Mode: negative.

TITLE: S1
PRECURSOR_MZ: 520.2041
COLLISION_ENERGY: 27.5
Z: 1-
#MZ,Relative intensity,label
59.0139,52,C2H3O2-
61.9884,100,
71.0140,6,C3H3O2-
73.0297,2,
85.0298,3,
101.0245,5,C4H5O3-
113.0249,3,
353.1989,2,
371.2081,8,C19H31O7-
413.2182,7,C21H33O8-
-> Formula only (level 4): ion C22H34NO13-; adduct uncertain.

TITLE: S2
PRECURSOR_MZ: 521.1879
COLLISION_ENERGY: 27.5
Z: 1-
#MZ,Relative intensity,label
59.0139,69,C2H3O2-
71.0141,13,C3H3O2-
135.0302,11,C4H7O5-
159.0457,7,C10H7O2-
160.0533,28,C10H8O2-•
161.0607,8,C10H9O2-
175.0767,23,C11H11O2-
177.0561,7,C10H9O3-
178.0637,10,
209.1185,7,C12H17O3-
227.1293,32,C12H19O4-
285.1349,15,C14H21O6-
287.1505,49,C14H23O6-
329.1397,100,C19H21O5-
330.1436,8,
403.1601,11,
405.1772,60,C18H29O10-
521.1887,15,C22H33O14- precursor
-> Tentative composition C22H33O14-. (p = 0.81).

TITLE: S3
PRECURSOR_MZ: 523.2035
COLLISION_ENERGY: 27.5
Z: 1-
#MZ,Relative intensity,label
59.0139,100,C2H3O2-
75.0089,10,C2H3O3-
121.0300,5,C7H5O2-
135.0301,30,C4H7O5-
165.0565,8,C9H9O3-
207.1391,7,C13H19O2-
209.1180,14,C12H17O3-
225.1499,8,C13H21O3-
227.1290,61,C12H19O4-
251.1295,4,C14H19O4-
269.1395,21,C14H21O5-
287.1504,91,C14H23O6-
288.1541,5,
361.1655,34,C20H25O6-
387.1682,5,C18H27O9-
405.1769,73,C18H29O10-
406.1809,5,
523.2044,61,C22H35O14- precursor
-> Likely formula C22H36O14 ([M-H]-, ion C22H35O14-). (p = 0.95).

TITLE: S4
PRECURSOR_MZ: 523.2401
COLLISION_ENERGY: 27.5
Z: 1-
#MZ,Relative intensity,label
59.0139,53,C2H3O2-
69.0083,9,
71.0139,35,C3H3O2-
75.0089,6,C2H3O3-
85.0296,14,C4H5O2-
89.0245,23,C3H5O3-
99.0090,7,C4H3O3-
101.0245,25,C4H5O3-
113.0246,14,C5H5O3-
119.0353,7,C4H7O4-
135.0301,17,C4H7O5-
155.1443,9,C10H19O-
181.1595,6,C12H21O-
199.1340,21,C11H19O3-
225.1499,12,C13H21O3-
405.2137,100,C19H33O9-
406.2180,9,
523.2404,73,C23H39O13- precursor
-> Composition C23H39O13-; not identified further. (p = 0.98).

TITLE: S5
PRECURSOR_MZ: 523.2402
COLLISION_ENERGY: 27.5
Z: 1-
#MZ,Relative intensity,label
59.0139,100,C2H3O2-
71.0139,64,C3H3O2-
73.0295,7,C3H5O2-
75.0089,12,C2H3O3-
85.0297,16,C4H5O2-
89.0246,39,C3H5O3-
101.0246,39,C4H5O3-
113.0246,20,C5H5O3-
119.0351,16,C4H7O4-
135.0302,39,C4H7O5-
153.1283,9,C10H17O-
199.1341,6,C11H19O3-
225.1498,9,C13H21O3-
227.1291,8,C12H19O4-
287.1507,15,C14H23O6-
405.2147,100,C19H33O9-
406.2163,7,
523.2388,81,C23H39O13- precursor
-> Composition C23H39O13-; not identified further. (p = 0.98).

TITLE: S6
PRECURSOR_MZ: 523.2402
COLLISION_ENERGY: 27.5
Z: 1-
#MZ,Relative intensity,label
59.0139,93,C2H3O2-
71.0139,20,C3H3O2-
73.0295,7,C3H5O2-
75.0090,5,C2H3O3-
83.0142,3,
85.0296,9,C4H5O2-
89.0245,8,C3H5O3-
101.0245,15,C4H5O3-
113.0247,8,C5H5O3-
119.0355,3,
135.0301,10,C4H7O5-
165.0558,5,C9H9O3-
227.1297,5,C12H19O4-
287.1504,9,C14H23O6-
361.1658,17,C20H25O6-
405.2138,100,C19H33O9-
406.2167,9,
523.2367,43,C23H39O13- precursor
-> Composition C23H39O13-; not identified further. (p = 0.98).

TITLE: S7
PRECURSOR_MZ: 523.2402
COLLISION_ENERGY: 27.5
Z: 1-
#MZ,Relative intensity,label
59.0139,100,C2H3O2-
71.0139,64,C3H3O2-
73.0295,7,C3H5O2-
75.0089,12,C2H3O3-
85.0297,16,C4H5O2-
89.0246,39,C3H5O3-
101.0246,39,C4H5O3-
113.0246,20,C5H5O3-
119.0351,16,C4H7O4-
135.0302,39,C4H7O5-
153.1283,9,C10H17O-
199.1341,6,C11H19O3-
225.1498,9,C13H21O3-
227.1291,8,C12H19O4-
287.1507,15,C14H23O6-
405.2147,100,C19H33O9-
406.2163,7,
523.2388,81,C23H39O13- precursor
-> Composition C23H39O13-; not identified further. (p = 0.98).

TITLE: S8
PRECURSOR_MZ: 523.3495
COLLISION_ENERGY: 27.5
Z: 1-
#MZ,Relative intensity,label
59.0139,100,C2H3O2-
71.0139,84,C3H3O2-
72.9930,7,C2HO3-
73.0296,12,C3H5O2-
75.0087,8,C2H3O3-
83.0139,9,C4H3O2-
85.0296,27,C4H5O2-
89.0246,52,C3H5O3-
101.0246,51,C4H5O3-
113.0246,30,C5H5O3-
119.0352,23,C4H7O4-
135.0301,21,C4H7O5-
161.0459,9,C6H9O5-
199.1343,10,C11H19O3-
287.1500,10,C14H23O6-
361.2962,36,C20H41O5-
405.2150,59,
523.3486,97,C26H51O10- precursor
-> Likely formula C26H52O10 ([M-H]-, ion C26H51O10-). Likely class: Fatty Acyls. (p = 0.94).

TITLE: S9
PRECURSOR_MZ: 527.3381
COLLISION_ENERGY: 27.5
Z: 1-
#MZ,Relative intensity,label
59.0139,22,C2H3O2-
70.0322,3,
90.0588,1,
96.9601,1,
97.0664,1,C6H9O-
151.1679,1,
233.1550,2,C15H21O2-
329.1765,1,C20H25O4-
340.6883,1,
405.3172,1,C29H41O-
407.2945,2,
423.3304,2,
465.3389,2,C31H45O3- loss of CH2O3
467.3177,4,C30H43O4- loss of C2H4O2
483.3492,4,C31H47O4- loss of CO2
527.3387,100,C32H47O6- precursor
-> Composition C32H47O6-; not identified further. Likely class: Prenol lipids. (p = 1.00).

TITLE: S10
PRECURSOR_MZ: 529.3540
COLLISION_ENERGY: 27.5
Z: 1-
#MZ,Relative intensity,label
59.0139,93,C2H3O2-
72.9931,2,
142.8544,2,
425.3415,3,
467.3548,5,C31H47O3- loss of CH2O3
485.3649,12,C31H49O4- loss of CO2
486.3690,2,
529.3542,100,C32H49O6- precursor
-> Composition C32H49O6-; not identified further. (p = 0.99).
Structure candidates for C32H50O6 [M-H]-, most likely first: CC(=O)OC1CCC(C)(C)C2CCC3(C)C(CCC4C(=C(C(=O)O)C(C)C)C(C)(C(=O)O)CCC43C)C12C, p=20% | CC(=O)OC1CCC2(C)C(CCC3(C)C2CCC2C(=C(C(=O)O)C(C)C)C(C)(C(=O)O)CCC23C)C1(C)C, p=9% | CC(=O)OCC1(C(=O)O)CCC2(C)C(CCC3C4(C)CCCC(C)(C)C4CCC32C)C1=C(C(=O)O)C(C)C, p=7% | other, p=64%

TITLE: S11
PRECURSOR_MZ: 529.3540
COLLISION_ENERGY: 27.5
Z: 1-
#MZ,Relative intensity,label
59.0139,66,C2H3O2-
71.0585,3,
93.1003,1,
118.1281,1,
409.3116,2,
425.3426,23,C29H45O2-
426.3460,4,
469.3333,32,C30H45O4- loss of C2H4O2
470.3370,3,
529.3543,100,C32H49O6- precursor
-> Composition C32H49O6-; not identified further. Likely class: Prenol lipids. (p = 1.00).

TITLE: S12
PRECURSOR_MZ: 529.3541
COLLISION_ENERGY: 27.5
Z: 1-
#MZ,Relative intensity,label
59.0139,65,C2H3O2-
61.9594,2,
68.9802,21,
161.8278,2,
184.0239,2,
233.1540,5,
235.1699,7,
266.1536,4,
425.3456,2,
457.3703,18,C30H49O3- loss of C2O3
467.3570,3,
483.3522,3,
485.3657,4,C31H49O4- loss of CO2
501.3586,55,C31H49O5- loss of CO
502.3660,10,
529.3548,100,C32H49O6- precursor
-> Composition C32H49O6-; not identified further. (p = 0.96).

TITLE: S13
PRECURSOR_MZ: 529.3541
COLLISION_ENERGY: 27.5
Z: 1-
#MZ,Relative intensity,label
59.0139,23,C2H3O2-
70.9086,1,
279.2338,1,C18H31O2-
289.2173,6,C19H29O2-
343.2657,1,C23H35O2-
355.2644,1,C24H35O2-
395.2954,1,C27H39O2-
407.3332,1,C29H43O-
423.3292,1,
425.3434,12,C29H45O2-
426.3454,1,
447.2518,1,
467.3535,1,C31H47O3- loss of CH2O3
469.3329,14,C30H45O4- loss of C2H4O2
470.3365,2,
485.3706,1,
511.3430,1,C32H47O5- loss of H2O
529.3542,100,C32H49O6- precursor
-> Composition C32H49O6-; not identified further. Likely class: Prenol lipids. (p = 1.00).

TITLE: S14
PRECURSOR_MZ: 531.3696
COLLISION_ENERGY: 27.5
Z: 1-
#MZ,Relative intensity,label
52.9692,1,
57.0345,2,C3H5O-
59.0139,16,C2H3O2-
69.0703,14,C5H9-
76.0854,1,
166.1019,2,
178.9836,1,
193.1603,18,C13H21O-
219.1752,2,C15H23O-
427.3596,3,C29H47O2-
453.3361,2,
453.9344,2,
469.3698,2,C31H49O3- loss of CH2O3
471.3475,2,
487.3850,3,
503.3650,4,
513.3616,5,
531.3697,100,C32H51O6- precursor
-> Composition C32H51O6-; not identified further. (p = 0.99).

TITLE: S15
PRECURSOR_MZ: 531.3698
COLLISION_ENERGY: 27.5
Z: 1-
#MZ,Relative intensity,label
59.0139,17,C2H3O2-
61.9883,1,
175.1124,1,C12H15O-
177.1292,4,C12H17O-
191.1444,6,C13H19O-
193.1599,30,C13H21O-
194.1631,2,
203.1446,2,C14H19O-
207.1385,1,
219.1749,4,
279.2328,1,
409.3498,2,C29H45O-
427.3577,2,
453.3370,1,C30H45O3- loss of C2H6O3
469.3731,3,
471.3466,2,
513.3590,6,C32H49O5- loss of H2O
531.3698,100,C32H51O6- precursor
-> Composition C32H51O6-; not identified further. (p = 0.99).

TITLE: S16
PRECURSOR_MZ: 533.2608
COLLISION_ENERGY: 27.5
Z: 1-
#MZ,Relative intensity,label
58.0060,4,
59.0139,100,C2H3O2-
71.0139,62,C3H3O2-
72.9932,4,C2HO3-
85.0296,13,C4H5O2-
87.0088,4,C3H3O3-
89.0246,85,C3H5O3-
95.0140,4,
101.0246,37,C4H5O3-
113.0247,28,C5H5O3-
119.0352,40,C4H7O4-
131.0353,4,C5H7O4-
143.0353,6,C6H7O4-
149.0458,3,
161.0458,8,C6H9O5-
179.0563,15,C6H11O6-
415.2077,4,
533.2628,10,C25H41O12- precursor
-> Likely formula C25H42O12 ([M-H]-, ion C25H41O12-). (p = 0.98).

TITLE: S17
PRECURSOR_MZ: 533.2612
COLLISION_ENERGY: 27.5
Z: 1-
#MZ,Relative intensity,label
57.0346,8,C3H5O-
59.0139,75,C2H3O2-
71.0139,100,C3H3O2-
73.0296,27,C3H5O2-
83.0139,18,C4H3O2-
85.0296,48,C4H5O2-
87.0089,8,C3H3O3-
89.0246,35,C3H5O3-
95.0141,8,C5H3O2-
99.0089,11,C4H3O3-
101.0246,82,C4H5O3-
113.0247,51,C5H5O3-
119.0352,15,C4H7O4-
159.0302,9,C6H7O5-
161.0458,43,C6H9O5-
209.1545,8,C13H21O2-
371.2077,100,C19H31O7-
533.2596,85,C25H41O12- precursor
-> Composition C25H41O12-; not identified further. (p = 1.00).

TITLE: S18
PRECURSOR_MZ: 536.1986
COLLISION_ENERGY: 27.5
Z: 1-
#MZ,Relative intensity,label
59.0139,44,C2H3O2-
61.9884,100,
71.0139,4,C3H3O2-
89.0246,3,
101.0246,3,
113.0247,2,
-> Precursor ion composition C22H34NO14-; no structure assigned.

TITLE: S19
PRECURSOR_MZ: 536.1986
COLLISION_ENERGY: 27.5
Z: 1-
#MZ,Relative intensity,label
59.0139,44,C2H3O2-
61.9884,100,
71.0139,4,C3H3O2-
89.0246,3,
101.0246,3,
113.0247,2,
-> Formula only (level 4): ion C22H34NO14-; adduct uncertain.

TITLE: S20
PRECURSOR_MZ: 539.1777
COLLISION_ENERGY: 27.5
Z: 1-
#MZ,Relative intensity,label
69.0366,8,
111.0086,7,C5H3O3-
123.0090,14,
138.0324,20,C7H6O3-•
139.0039,44,
151.0404,9,C8H7O3-
153.0196,13,C7H5O4-
153.0558,12,C8H9O3-
177.0195,12,C9H5O4-
316.0581,7,
317.0668,13,C16H13O7-
331.0822,13,C17H15O7-
332.0903,22,C17H16O7-•
347.1139,76,C18H19O7-
377.1242,100,C19H21O8-
378.1284,8,
509.1666,9,C24H29O12- loss of CH2O
539.1736,7,C25H31O13- precursor
-> Likely formula C25H32O13 ([M-H]-, ion C25H31O13-). (p = 1.00).

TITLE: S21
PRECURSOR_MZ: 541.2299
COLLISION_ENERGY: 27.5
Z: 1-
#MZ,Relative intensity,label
59.0139,94,C2H3O2-
71.0139,100,C3H3O2-
73.0294,21,C3H5O2-
83.0138,12,C4H3O2-
85.0297,38,C4H5O2-
87.0088,14,C3H3O3-
89.0246,73,C3H5O3-
101.0246,63,C4H5O3-
113.0247,59,C5H5O3-
117.0713,54,C9H9-
119.0352,32,C4H7O4-
131.0352,26,C5H7O4-
161.0457,37,C6H9O5-
179.0562,62,C6H11O6-
217.0666,12,C16H9O-
217.1237,69,C14H17O2-
221.0668,68,C8H13O7-
263.0777,23,C10H15O8-
-> Composition C26H37O12-; not identified further. (p = 0.99).

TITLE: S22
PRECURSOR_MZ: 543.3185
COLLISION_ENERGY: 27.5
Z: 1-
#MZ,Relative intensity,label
59.0139,100,C2H3O2-
71.0139,30,C3H3O2-
73.0295,9,C3H5O2-
83.0140,3,
85.0296,10,C4H5O2-
89.0245,17,C3H5O3-
95.0139,3,
99.0090,2,
101.0245,16,C4H5O3-
113.0246,24,C5H5O3-
119.0351,6,C4H7O4-
143.0350,3,C6H7O4-
161.0457,6,C6H9O5-
179.0559,2,C6H11O6-
483.2968,4,C26H43O8- loss of C2H4O2
501.3079,2,
-> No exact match. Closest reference: a known compound, C=C1C(OC2OC(CO)C(O)C(O)C2O)CC2C(C)(C)C(O)CCC2(C)C1CCC(C)=CCO ([M+HCOO]- 529.3018), shifted by +14.0157 (+CH2). Ion C28H47O10-, neutral C27H46O8. Suggests one more CH2 (methylated form or homolog). The link is tentative.

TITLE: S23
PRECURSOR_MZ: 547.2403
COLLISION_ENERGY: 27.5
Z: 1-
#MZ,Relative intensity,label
59.0138,17,C2H3O2-
71.0140,8,C3H3O2-
75.0088,2,
89.0246,9,C3H5O3-
99.0453,100,C5H7O2-
101.0246,4,C4H5O3-
113.0245,3,
119.0352,4,
135.0303,6,C4H7O5-
243.1237,2,
429.2139,20,C21H33O9-
430.2151,2,
547.2392,34,C25H39O13- precursor
-> Composition C25H39O13-; not identified further. (p = 0.99).

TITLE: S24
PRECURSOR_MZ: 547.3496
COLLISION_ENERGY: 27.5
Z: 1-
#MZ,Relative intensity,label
59.0139,100,C2H3O2-
71.0139,15,C3H3O2-
73.0295,4,
83.0140,2,
85.0296,7,C4H5O2-
89.0246,4,C3H5O3-
101.0246,7,C4H5O3-
113.0246,9,C5H5O3-
161.0458,7,C6H9O5-
325.2747,2,
469.3198,2,
487.3287,12,C26H47O8- loss of C2H4O2
505.3389,7,C26H49O9- loss of C2H2O
-> Composition C28H51O10-; not identified further. (p = 0.99).

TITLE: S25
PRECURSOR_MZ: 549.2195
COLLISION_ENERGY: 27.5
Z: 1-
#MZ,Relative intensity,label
59.0139,65,C2H3O2-
69.1010,6,
71.0139,44,C3H3O2-
73.0295,7,C3H5O2-
83.0142,5,C4H3O2-
85.0296,11,C4H5O2-
87.0089,6,C3H3O3-
89.0245,34,C3H5O3-
95.0141,5,C5H3O2-
101.0246,29,C4H5O3-
113.0246,19,C5H5O3-
119.0350,15,C4H7O4-
131.0351,6,C5H7O4-
143.0347,3,C6H7O4-
161.0458,13,C6H9O5-
179.0564,12,C6H11O6-
221.0668,6,C8H13O7-
549.2181,100,C24H37O14- precursor
-> Likely formula C24H38O14 ([M-H]-, ion C24H37O14-). Likely class: Fatty Acyls. (p = 0.99).
Structure candidates for C24H38O14 [M-H]-, most likely first: O=C(O)CC1CCC(=O)C1CC=CCCOC1OC(CO)C(O)C(O)C1OC1OC(CO)C(O)C(O)C1O (in silico), p=10% | CC=CC(CC1C(=O)CCC1CC(=O)O)OC1OC(CO)C(OC2OC(CO)C(O)C(O)C2O)C(O)C1O, p=5% | other, p=85%

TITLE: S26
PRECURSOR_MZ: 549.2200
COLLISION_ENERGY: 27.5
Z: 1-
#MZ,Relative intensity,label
57.0346,4,C3H5O-
59.0139,68,C2H3O2-
71.0139,53,C3H3O2-
73.0296,7,C3H5O2-
83.0139,5,C4H3O2-
85.0296,27,C4H5O2-
87.0088,4,C3H3O3-
89.0246,38,C3H5O3-
95.0140,9,C5H3O2-
101.0246,27,C4H5O3-
113.0247,44,C5H5O3-
119.0352,14,C4H7O4-
161.0457,9,C6H9O5-
179.0567,8,C6H11O6-
225.1500,7,C13H21O3-
387.2033,56,C19H31O8-
388.2060,4,
549.2176,100,C24H37O14- precursor
-> Likely formula C24H38O14 ([M-H]-, ion C24H37O14-). Likely class: Fatty Acyls. (p = 0.97).
Structure candidates for C24H38O14 [M-H]-, most likely first: O=C(O)CC1CCC(=O)C1CC=CCCOC1OC(CO)C(O)C(O)C1OC1OC(CO)C(O)C(O)C1O (in silico), p=10% | CC=CC(CC1C(=O)CCC1CC(=O)O)OC1OC(CO)C(OC2OC(CO)C(O)C(O)C2O)C(O)C1O, p=5% | other, p=85%

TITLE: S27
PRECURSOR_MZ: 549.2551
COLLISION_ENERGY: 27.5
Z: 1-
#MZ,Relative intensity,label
59.0139,94,C2H3O2-
71.0139,100,C3H3O2-
73.0295,18,C3H5O2-
83.0139,11,C4H3O2-
85.0296,39,C4H5O2-
87.0088,10,C3H3O3-
89.0245,68,C3H5O3-
101.0246,67,C4H5O3-
113.0247,53,C5H5O3-
119.0352,30,C4H7O4-
131.0352,14,C5H7O4-
143.0354,11,C6H7O4-
161.0457,39,C6H9O5-
179.0563,46,C6H11O6-
221.0668,42,C8H13O7-
263.0772,14,C10H15O8-
387.2028,22,C19H31O8-
549.2486,37,
-> Composition C25H41O13-; not identified further. (p = 1.00).

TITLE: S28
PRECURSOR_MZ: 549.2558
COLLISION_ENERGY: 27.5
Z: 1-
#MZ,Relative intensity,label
59.0139,94,C2H3O2-
71.0139,100,C3H3O2-
73.0296,20,C3H5O2-
83.0140,13,C4H3O2-
85.0296,36,C4H5O2-
87.0088,10,C3H3O3-
89.0246,66,C3H5O3-
101.0245,75,C4H5O3-
113.0246,46,C5H5O3-
119.0351,32,C4H7O4-
131.0354,11,C5H7O4-
161.0457,50,C6H9O5-
179.0562,42,C6H11O6-
189.1288,13,C13H17O-
221.0669,43,C8H13O7-
263.0771,15,C10H15O8-
387.2029,40,C19H31O8-
549.2558,43,C25H41O13- precursor
-> Composition C25H41O13-; not identified further. (p = 1.00).

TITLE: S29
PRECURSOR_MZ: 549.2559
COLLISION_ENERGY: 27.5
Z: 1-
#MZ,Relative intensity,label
59.0139,100,C2H3O2-
71.0139,81,C3H3O2-
72.9932,7,C2HO3-
73.0295,6,C3H5O2-
83.0138,6,C4H3O2-
85.0296,23,C4H5O2-
87.0088,5,C3H3O3-
89.0246,85,C3H5O3-
95.0141,5,C5H3O2-
101.0246,52,C4H5O3-
113.0247,43,C5H5O3-
119.0352,38,C4H7O4-
143.0352,8,C6H7O4-
161.0459,16,C6H9O5-
179.0563,22,C6H11O6-
221.0667,5,C8H13O7-
387.2029,9,C19H31O8-
549.2535,54,C25H41O13- precursor
-> Composition C25H41O13-; not identified further. (p = 1.00).

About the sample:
Organism listed for the study: Platycodon grandiflorus
Instrument: Q Exactive
Title: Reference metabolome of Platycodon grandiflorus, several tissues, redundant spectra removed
